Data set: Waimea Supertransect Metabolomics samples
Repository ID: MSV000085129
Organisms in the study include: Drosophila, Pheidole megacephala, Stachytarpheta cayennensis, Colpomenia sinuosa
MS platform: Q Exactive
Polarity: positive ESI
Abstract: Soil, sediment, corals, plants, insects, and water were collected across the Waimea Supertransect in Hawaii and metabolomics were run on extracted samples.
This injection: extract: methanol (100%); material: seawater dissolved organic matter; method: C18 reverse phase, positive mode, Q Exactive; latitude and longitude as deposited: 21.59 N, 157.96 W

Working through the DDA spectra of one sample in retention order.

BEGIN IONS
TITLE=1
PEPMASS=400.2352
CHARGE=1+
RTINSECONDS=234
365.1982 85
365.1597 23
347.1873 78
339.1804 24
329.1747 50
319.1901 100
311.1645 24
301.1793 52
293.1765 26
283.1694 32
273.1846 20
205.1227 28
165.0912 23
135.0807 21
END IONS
C20H34NO7+; most likely C20H30O7 as [M+NH4]+. No structure assigned. Confidence 0.95.
Peak assignments: 365.1982 C20H29O6+ (H2O + NH3 lost) | 347.1873 C20H27O5+ (2 H2O + NH3 lost) | 339.1804 C18H27O6+ (C2H7NO lost) | 329.1747 C20H25O4+ (H9NO3 lost) | 319.1901 C19H27O4+ (CH7NO3 lost) | 311.1645 C20H23O3+ (H11NO4 lost) | 293.1765 C17H25O4+ | 283.1694 C19H23O2+ | 205.1227 C13H17O2+ | 165.0912 C10H13O2+ | 135.0807 C9H11O+

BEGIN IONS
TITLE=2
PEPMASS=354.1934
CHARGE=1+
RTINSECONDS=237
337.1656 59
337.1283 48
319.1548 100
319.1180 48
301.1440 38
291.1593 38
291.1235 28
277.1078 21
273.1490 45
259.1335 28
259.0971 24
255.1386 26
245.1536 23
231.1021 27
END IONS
C18H28NO6+; most likely C18H24O6 as [M+NH4]+. No structure assigned. Confidence 0.96.
Peak assignments: 337.1656 C18H25O6+ (NH3 lost) | 319.1548 C18H23O5+ (H2O + NH3 lost) | 301.1440 C18H21O4+ (2 H2O + NH3 lost) | 291.1593 C17H23O4+ (CH5NO2 lost) | 291.1235 C16H19O5+ (C2H9NO lost) | 277.1078 C15H17O5+ (C3H11NO lost) | 273.1490 C17H21O3+ (CH7NO3 lost) | 259.1335 C16H19O3+ (C2H9NO3 lost) | 259.0971 C15H15O4+ (C3H13NO2 lost) | 255.1386 C17H19O2+ (CH9NO4 lost) | 245.1536 C16H21O2+

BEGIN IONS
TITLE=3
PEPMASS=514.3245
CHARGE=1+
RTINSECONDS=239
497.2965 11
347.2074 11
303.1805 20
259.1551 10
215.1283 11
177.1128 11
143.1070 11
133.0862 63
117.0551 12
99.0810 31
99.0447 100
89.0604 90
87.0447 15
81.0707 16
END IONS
C23H48NO11+; most likely C23H44O11 as [M+NH4]+. No structure assigned. Confidence 0.95.
Peak assignments: 497.2965 C23H45O11+ (NH3 lost) | 259.1551 C13H23O5+ | 215.1283 C11H19O4+ | 177.1128 C8H17O4+ | 143.1070 C8H15O2+ | 133.0862 C6H13O3+ | 117.0551 C5H9O3+ | 99.0810 C6H11O+ | 99.0447 C5H7O2+ | 89.0604 C4H9O2+ | 87.0447 C4H7O2+ | 81.0707 C6H9+

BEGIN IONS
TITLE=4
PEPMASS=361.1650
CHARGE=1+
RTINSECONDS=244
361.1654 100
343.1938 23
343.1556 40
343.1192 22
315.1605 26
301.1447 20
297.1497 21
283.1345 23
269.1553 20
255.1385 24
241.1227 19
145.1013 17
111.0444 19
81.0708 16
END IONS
Tentative composition C20H25O6+. Confidence 0.77.
Peak assignments: 361.1654 C20H25O6+ precursor | 343.1556 C20H23O5+ (H2O lost) | 315.1605 C19H23O4+ (CH2O2 lost) | 301.1447 C18H21O4+ (C2H4O2 lost) | 297.1497 C19H21O3+ (CH2O2 + H2O lost) | 283.1345 C18H19O3+ (C2H6O3 lost) | 269.1553 C18H21O2+ (C2H4O4 lost) | 255.1385 C17H19O2+ | 241.1227 C16H17O2+ | 145.1013 C11H13+ | 111.0444 C6H7O2+ | 81.0708 C6H9+

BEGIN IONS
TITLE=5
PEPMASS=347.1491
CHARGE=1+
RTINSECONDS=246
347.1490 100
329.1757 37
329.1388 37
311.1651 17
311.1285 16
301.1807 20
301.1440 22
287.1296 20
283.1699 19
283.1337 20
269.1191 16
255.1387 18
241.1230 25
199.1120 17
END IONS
Composition C19H23O6+; not identified further. Confidence 1.00.
Peak assignments: 347.1490 C19H23O6+ precursor | 329.1388 C19H21O5+ (H2O lost) | 311.1285 C19H19O4+ (2 H2O lost) | 301.1440 C18H21O4+ (CH2O2 lost) | 287.1296 C17H19O4+ (C2H4O2 lost) | 283.1337 C18H19O3+ (CH2O2 + H2O lost) | 269.1191 C17H17O3+ (C2H6O3 lost) | 255.1387 C17H19O2+ (C2H4O4 lost) | 241.1230 C16H17O2+ | 199.1120 C14H15O+

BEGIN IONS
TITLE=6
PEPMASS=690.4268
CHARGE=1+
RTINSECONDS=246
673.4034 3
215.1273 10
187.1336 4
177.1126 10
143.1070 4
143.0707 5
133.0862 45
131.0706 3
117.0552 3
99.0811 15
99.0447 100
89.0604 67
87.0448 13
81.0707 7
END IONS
C31H64NO15+; most likely C31H60O15 as [M+NH4]+. No structure assigned. Confidence 0.99.
Possible structures for C31H60O15 [M+NH4]+ (probability): C#CCOCCOCCOCCOCCOCCOCCOCCOCCOCCOCCOCCOCCOCCOCCO 0.19 | C=CC(=O)OCCOCCOCCOCCOCCOCCOCCOCCOCCOCCOCCOCCOCCOCC 0.06 | none of these 0.75
Peak assignments: 187.1336 C10H19O3+ | 177.1126 C8H17O4+ | 143.1070 C8H15O2+ | 143.0707 C7H11O3+ | 133.0862 C6H13O3+ | 99.0811 C6H11O+ | 99.0447 C5H7O2+ | 89.0604 C4H9O2+ | 87.0448 C4H7O2+ | 81.0707 C6H9+

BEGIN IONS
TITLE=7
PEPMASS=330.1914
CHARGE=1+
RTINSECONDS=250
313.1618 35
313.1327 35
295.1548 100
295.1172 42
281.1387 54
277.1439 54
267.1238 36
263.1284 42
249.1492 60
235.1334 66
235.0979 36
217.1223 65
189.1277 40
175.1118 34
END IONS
C16H28NO6+; most likely C16H24O6 as [M+NH4]+. No structure assigned. Confidence 0.99.
Peak assignments: 295.1548 C16H23O5+ (H2O + NH3 lost) | 281.1387 C15H21O5+ (CH7NO lost) | 277.1439 C16H21O4+ (2 H2O + NH3 lost) | 267.1238 C14H19O5+ (C2H9NO lost) | 263.1284 C15H19O4+ (CH9NO2 lost) | 249.1492 C15H21O3+ (CH7NO3 lost) | 235.1334 C14H19O3+ (C2H9NO3 lost) | 235.0979 C13H15O4+ (C3H13NO2 lost) | 217.1223 C14H17O2+ | 189.1277 C13H17O+ | 175.1118 C12H15O+

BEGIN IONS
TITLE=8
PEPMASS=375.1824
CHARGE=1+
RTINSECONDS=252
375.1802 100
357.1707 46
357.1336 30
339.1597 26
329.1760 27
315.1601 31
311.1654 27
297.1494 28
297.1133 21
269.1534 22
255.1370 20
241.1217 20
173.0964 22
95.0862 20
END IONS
Composition C21H27O6+; not identified further. Confidence 1.00.
Peak assignments: 375.1802 C21H27O6+ precursor | 357.1707 C21H25O5+ (H2O lost) | 339.1597 C21H23O4+ (2 H2O lost) | 329.1760 C20H25O4+ (CH2O2 lost) | 315.1601 C19H23O4+ (C2H4O2 lost) | 311.1654 C20H23O3+ (CH2O2 + H2O lost) | 297.1494 C19H21O3+ (C2H6O3 lost) | 297.1133 C18H17O4+ (C3H10O2 lost) | 269.1534 C18H21O2+ | 173.0964 C12H13O+ | 95.0862 C7H11+

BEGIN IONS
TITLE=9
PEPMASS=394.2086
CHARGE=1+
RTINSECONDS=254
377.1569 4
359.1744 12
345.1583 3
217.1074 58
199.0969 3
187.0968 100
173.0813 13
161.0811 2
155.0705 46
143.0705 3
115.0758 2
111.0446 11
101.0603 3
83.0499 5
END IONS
C17H32NO9+; most likely C17H28O9 as [M+NH4]+. No structure assigned. Confidence 1.00.
Possible structures for C17H28O9 [M+NH4]+ (probability): COC(=O)CCCCC(=O)OCCOCCOC(=O)CCCCC(=O)O (in silico) 0.14 | none of these 0.86
Peak assignments: 217.1074 C10H17O5+ | 187.0968 C9H15O4+ | 173.0813 C8H13O4+ | 155.0705 C8H11O3+ | 111.0446 C6H7O2+ | 83.0499 C5H7O+

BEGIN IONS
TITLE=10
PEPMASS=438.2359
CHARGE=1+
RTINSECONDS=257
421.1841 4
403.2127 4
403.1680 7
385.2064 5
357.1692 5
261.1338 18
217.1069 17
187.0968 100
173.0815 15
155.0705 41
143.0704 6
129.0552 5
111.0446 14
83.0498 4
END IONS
C19H36NO10+; most likely C19H32O10 as [M+NH4]+. No structure assigned. Likely class: Carboxylic acids and derivatives. Confidence 0.92.
Peak assignments: 261.1338 C12H21O6+ | 217.1069 C10H17O5+ | 187.0968 C9H15O4+ | 173.0815 C8H13O4+ | 155.0705 C8H11O3+ | 143.0704 C7H11O3+ | 129.0552 C6H9O3+ | 111.0446 C6H7O2+ | 83.0498 C5H7O+

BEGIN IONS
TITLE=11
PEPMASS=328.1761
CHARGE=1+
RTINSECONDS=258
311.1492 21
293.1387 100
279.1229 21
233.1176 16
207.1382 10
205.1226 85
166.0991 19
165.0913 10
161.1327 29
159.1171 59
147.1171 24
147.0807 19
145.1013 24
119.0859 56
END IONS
C16H26NO6+; most likely C16H22O6 as [M+NH4]+. No structure assigned. Confidence 0.99.
Peak assignments: 311.1492 C16H23O6+ (NH3 lost) | 293.1387 C16H21O5+ (H2O + NH3 lost) | 279.1229 C15H19O5+ (CH7NO lost) | 233.1176 C14H17O3+ (C2H9NO3 lost) | 207.1382 C13H19O2+ | 205.1226 C13H17O2+ | 166.0991 C10H14O2+• | 165.0913 C10H13O2+ | 161.1327 C12H17+ | 159.1171 C12H15+ | 147.1171 C11H15+ | 147.0807 C10H11O+ | 145.1013 C11H13+ | 119.0859 C9H11+

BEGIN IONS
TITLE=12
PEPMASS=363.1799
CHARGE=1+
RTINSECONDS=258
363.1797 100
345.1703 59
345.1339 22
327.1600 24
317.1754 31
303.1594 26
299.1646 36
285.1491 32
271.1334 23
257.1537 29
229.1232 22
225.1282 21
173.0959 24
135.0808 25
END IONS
Composition C20H27O6+; not identified further. Confidence 0.99.
Peak assignments: 363.1797 C20H27O6+ precursor | 345.1703 C20H25O5+ (H2O lost) | 327.1600 C20H23O4+ (2 H2O lost) | 317.1754 C19H25O4+ (CH2O2 lost) | 303.1594 C18H23O4+ (C2H4O2 lost) | 299.1646 C19H23O3+ (CH2O2 + H2O lost) | 285.1491 C18H21O3+ (C2H6O3 lost) | 271.1334 C17H19O3+ (C3H8O3 lost) | 257.1537 C17H21O2+ | 229.1232 C15H17O2+ | 225.1282 C16H17O+ | 173.0959 C12H13O+ | 135.0808 C9H11O+

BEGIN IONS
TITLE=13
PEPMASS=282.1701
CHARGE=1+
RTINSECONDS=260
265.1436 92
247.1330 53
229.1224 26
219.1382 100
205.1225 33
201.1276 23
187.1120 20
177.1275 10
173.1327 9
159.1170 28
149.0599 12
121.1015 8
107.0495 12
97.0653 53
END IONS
C15H24NO4+; most likely C15H20O4 as [M+NH4]+. No structure assigned. Confidence 0.93.
Peak assignments: 265.1436 C15H21O4+ (NH3 lost) | 247.1330 C15H19O3+ (H2O + NH3 lost) | 229.1224 C15H17O2+ (2 H2O + NH3 lost) | 219.1382 C14H19O2+ (CH5NO2 lost) | 205.1225 C13H17O2+ (C2H7NO2 lost) | 201.1276 C14H17O+ (CH7NO3 lost) | 187.1120 C13H15O+ (C2H9NO3 lost) | 177.1275 C12H17O+ | 173.1327 C13H17+ | 159.1170 C12H15+ | 149.0599 C9H9O2+ | 121.1015 C9H13+ | 107.0495 C7H7O+ | 97.0653 C6H9O+

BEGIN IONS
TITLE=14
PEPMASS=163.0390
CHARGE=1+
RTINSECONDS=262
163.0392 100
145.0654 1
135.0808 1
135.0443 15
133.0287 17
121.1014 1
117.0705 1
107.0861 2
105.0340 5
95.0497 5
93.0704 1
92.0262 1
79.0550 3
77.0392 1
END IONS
Composition C9H7O3+; not identified further. Confidence 1.00.
Peak assignments: 163.0392 C9H7O3+ precursor | 135.0443 C8H7O2+ (CO lost) | 133.0287 C8H5O2+ (CH2O lost) | 105.0340 C7H5O+ (C2H2O2 lost) | 79.0550 C6H7+ (C3O3 lost) | 77.0392 C6H5+ (C3H2O3 lost)

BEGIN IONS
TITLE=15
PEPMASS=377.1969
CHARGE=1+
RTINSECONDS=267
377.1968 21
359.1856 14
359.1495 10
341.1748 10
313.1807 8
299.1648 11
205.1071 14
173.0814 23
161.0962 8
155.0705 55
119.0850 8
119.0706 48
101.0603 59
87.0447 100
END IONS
Composition C21H29O6+; not identified further. Confidence 1.00.
Peak assignments: 377.1968 C21H29O6+ precursor | 359.1856 C21H27O5+ (H2O lost) | 341.1748 C21H25O4+ (2 H2O lost) | 313.1807 C20H25O3+ (CH2O2 + H2O lost) | 299.1648 C19H23O3+ (C2H6O3 lost) | 205.1071 C9H17O5+ | 173.0814 C8H13O4+ | 161.0962 C11H13O+ | 155.0705 C8H11O3+ | 119.0706 C5H11O3+ | 101.0603 C5H9O2+ | 87.0447 C4H7O2+

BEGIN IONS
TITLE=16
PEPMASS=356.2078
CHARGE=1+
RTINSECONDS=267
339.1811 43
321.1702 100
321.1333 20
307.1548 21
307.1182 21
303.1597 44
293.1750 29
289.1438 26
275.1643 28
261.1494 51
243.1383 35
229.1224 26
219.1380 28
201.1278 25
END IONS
C18H30NO6+; most likely C18H26O6 as [M+NH4]+. No structure assigned. Confidence 0.98.
Peak assignments: 339.1811 C18H27O6+ (NH3 lost) | 321.1702 C18H25O5+ (H2O + NH3 lost) | 307.1548 C17H23O5+ (CH7NO lost) | 303.1597 C18H23O4+ (2 H2O + NH3 lost) | 293.1750 C17H25O4+ (CH5NO2 lost) | 289.1438 C17H21O4+ (CH9NO2 lost) | 275.1643 C17H23O3+ (CH7NO3 lost) | 261.1494 C16H21O3+ (C2H9NO3 lost) | 243.1383 C16H19O2+ | 229.1224 C15H17O2+ | 219.1380 C14H19O2+

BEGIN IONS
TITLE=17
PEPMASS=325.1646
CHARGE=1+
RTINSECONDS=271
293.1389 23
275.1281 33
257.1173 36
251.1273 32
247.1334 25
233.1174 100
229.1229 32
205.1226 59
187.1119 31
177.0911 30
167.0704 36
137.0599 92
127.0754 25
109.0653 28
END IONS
Composition C17H25O6+; not identified further. Confidence 1.00.
Peak assignments: 293.1389 C16H21O5+ (CH4O lost) | 275.1281 C16H19O4+ (CH6O2 lost) | 257.1173 C16H17O3+ (CH8O3 lost) | 247.1334 C15H19O3+ (C2H6O3 lost) | 233.1174 C14H17O3+ (C3H8O3 lost) | 229.1229 C15H17O2+ (C2H8O4 lost) | 205.1226 C13H17O2+ | 187.1119 C13H15O+ | 177.0911 C11H13O2+ | 167.0704 C9H11O3+ | 137.0599 C8H9O2+ | 127.0754 C7H11O2+ | 109.0653 C7H9O+

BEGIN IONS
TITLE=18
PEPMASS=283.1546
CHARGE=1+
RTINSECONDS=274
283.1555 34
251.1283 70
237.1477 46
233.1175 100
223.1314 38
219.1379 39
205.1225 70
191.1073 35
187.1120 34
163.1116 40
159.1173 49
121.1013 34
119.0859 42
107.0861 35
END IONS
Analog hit: a known compound | COC(=O)C1=CC(O)C23OOC1CC2(C)CCC3C(C)C | [M+H]+ | delta -14.0157 | -CH2. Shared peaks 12, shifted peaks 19. Ion C15H23O5+, neutral C15H22O5. The scaffold is a hypothesis.
Peak assignments: 283.1555 C15H23O5+ precursor | 251.1283 C14H19O4+ (CH4O lost) | 233.1175 C14H17O3+ (CH6O2 lost) | 219.1379 C14H19O2+ (CH2O2 + H2O lost) | 205.1225 C13H17O2+ (C2H6O3 lost) | 191.1073 C12H15O2+ (C3H8O3 lost) | 187.1120 C13H15O+ (C2H8O4 lost) | 163.1116 C11H15O+ | 159.1173 C12H15+ | 121.1013 C9H13+ | 119.0859 C9H11+ | 107.0861 C8H11+

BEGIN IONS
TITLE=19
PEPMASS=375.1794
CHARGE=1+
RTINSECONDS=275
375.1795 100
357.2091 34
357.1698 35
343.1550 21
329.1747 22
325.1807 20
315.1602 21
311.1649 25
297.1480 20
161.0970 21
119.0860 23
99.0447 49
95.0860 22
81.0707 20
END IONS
Composition C21H27O6+; not identified further. Confidence 1.00.
Peak assignments: 375.1795 C21H27O6+ precursor | 357.1698 C21H25O5+ (H2O lost) | 343.1550 C20H23O5+ (CH4O lost) | 329.1747 C20H25O4+ (CH2O2 lost) | 315.1602 C19H23O4+ (C2H4O2 lost) | 311.1649 C20H23O3+ (CH2O2 + H2O lost) | 161.0970 C11H13O+ | 119.0860 C9H11+ | 99.0447 C5H7O2+ | 95.0860 C7H11+ | 81.0707 C6H9+

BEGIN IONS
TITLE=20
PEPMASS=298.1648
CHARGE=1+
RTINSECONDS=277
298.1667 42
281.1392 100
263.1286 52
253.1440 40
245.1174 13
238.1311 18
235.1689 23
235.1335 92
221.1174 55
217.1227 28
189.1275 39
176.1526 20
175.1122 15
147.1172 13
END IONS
Composition C15H24NO5+; not identified further. Confidence 1.00.
Peak assignments: 298.1667 C15H24NO5+ precursor | 281.1392 C15H21O5+ (NH3 lost) | 263.1286 C15H19O4+ (H2O + NH3 lost) | 253.1440 C14H21O4+ (CH3NO lost) | 245.1174 C15H17O3+ (2 H2O + NH3 lost) | 235.1335 C14H19O3+ (CH5NO2 lost) | 221.1174 C13H17O3+ (C2H7NO2 lost) | 217.1227 C14H17O2+ (CH7NO3 lost) | 189.1275 C13H17O+ | 175.1122 C12H15O+ | 147.1172 C11H15+
